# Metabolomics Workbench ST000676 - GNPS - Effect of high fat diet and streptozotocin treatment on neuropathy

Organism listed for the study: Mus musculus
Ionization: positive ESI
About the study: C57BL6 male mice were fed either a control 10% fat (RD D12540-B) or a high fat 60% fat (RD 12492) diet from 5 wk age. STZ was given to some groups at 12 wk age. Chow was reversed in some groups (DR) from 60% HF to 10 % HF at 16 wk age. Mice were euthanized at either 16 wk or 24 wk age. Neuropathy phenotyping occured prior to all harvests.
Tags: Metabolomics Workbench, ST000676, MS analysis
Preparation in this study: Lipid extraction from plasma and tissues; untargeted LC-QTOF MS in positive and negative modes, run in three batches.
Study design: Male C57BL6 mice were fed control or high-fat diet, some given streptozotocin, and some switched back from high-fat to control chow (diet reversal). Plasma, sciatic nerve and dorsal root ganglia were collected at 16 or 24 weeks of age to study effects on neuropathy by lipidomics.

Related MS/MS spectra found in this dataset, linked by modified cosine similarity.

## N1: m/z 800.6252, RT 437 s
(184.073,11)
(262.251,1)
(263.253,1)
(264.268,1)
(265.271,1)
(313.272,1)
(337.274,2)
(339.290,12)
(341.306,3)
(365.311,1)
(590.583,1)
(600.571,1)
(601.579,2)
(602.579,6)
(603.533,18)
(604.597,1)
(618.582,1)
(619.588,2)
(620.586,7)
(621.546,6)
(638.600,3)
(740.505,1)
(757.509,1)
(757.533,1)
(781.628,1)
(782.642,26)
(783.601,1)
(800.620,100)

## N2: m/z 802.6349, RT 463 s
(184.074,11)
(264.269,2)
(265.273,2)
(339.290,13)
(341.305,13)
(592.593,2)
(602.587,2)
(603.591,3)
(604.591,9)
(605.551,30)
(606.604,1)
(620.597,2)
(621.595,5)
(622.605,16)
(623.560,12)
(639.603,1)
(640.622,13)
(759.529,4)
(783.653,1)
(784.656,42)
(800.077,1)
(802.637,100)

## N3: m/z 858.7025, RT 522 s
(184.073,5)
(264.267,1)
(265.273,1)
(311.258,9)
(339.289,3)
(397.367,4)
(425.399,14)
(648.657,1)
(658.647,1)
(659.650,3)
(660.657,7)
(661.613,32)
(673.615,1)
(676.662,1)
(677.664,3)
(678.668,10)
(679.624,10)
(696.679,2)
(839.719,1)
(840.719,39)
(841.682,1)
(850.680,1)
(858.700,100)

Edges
N3 = N1 +C4H10 (58.077)
N3 = N2 +C4H8 (56.068)

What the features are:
N1: monogalactosyldiacylglycerol; MGDG 18:1_18:1; C45H82O10; [M+NH4]+.
N3: Level 4: C49H96NO10+.
N2: The ion is best explained as C45H88NO10+.
